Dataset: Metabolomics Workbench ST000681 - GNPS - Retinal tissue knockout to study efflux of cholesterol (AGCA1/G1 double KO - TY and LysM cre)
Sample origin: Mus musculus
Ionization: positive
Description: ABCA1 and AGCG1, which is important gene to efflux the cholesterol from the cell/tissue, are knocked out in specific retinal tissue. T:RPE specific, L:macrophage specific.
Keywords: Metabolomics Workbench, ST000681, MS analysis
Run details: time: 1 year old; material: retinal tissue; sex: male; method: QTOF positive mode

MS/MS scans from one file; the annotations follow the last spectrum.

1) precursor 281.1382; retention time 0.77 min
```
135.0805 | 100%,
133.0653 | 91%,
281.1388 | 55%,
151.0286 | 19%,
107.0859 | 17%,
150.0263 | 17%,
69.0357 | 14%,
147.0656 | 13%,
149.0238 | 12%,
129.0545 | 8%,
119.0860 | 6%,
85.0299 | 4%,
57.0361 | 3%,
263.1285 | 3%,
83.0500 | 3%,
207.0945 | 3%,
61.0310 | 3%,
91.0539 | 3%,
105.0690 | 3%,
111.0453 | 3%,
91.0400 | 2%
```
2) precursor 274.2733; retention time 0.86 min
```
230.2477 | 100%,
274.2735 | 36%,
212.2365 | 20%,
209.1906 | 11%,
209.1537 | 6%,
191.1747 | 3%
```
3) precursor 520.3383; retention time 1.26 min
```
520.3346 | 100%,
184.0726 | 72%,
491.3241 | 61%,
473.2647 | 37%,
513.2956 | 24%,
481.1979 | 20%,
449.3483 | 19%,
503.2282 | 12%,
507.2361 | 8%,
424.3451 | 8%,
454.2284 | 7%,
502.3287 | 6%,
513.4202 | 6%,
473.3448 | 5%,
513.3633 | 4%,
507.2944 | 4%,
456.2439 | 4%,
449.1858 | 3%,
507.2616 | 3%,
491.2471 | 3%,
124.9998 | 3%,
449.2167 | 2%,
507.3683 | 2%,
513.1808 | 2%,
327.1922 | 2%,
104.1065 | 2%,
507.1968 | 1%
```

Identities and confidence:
1 (281.1382): Composition C15H21O5+; not identified further.
Peaks:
281.1388: C15H21O5+ precursor
149.0238: C8H5O3+
147.0656: C6H11O4+
135.0805: C9H11O+
133.0653: C9H9O+
129.0545: C6H9O3+
119.0860: C9H11+
107.0859: C8H11+
2 (274.2733): Composition C16H36NO2+; not identified further.
Candidates, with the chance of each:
Palmitic acid, CCCCCCCCCCCCCCCC(=O)O as [M+NH4]+: 13%
2-hydroxydodecyl-(1-hydroxyethyl)-dimethylazanium, CCCCCCCCCCC(O)C[N+](C)(C)C(C)O as [M]+: 4%
1-(1-hydroxyethylamino)tetradecan-2-ol, CCCCCCCCCCCCC(O)CNC(C)O as [M+H]+: 3%
not listed: 80%
Peaks:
274.2735: C16H36NO2+ precursor
230.2477: C14H32NO+ loss of C2H4O
212.2365: C14H30N+ loss of C2H6O2
3 (520.3383): Lipid: LPC 18:2 (C26H50NO7P, [M+H]+). Double-bond position and branching are not determined.
Peaks:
520.3346: C26H51NO7P+ precursor
502.3287: C26H49NO6P+ loss of H2O
424.3451: C25H46NO4+ loss of CH5O3P
184.0726: C5H15NO4P+
124.9998: C2H6O4P+
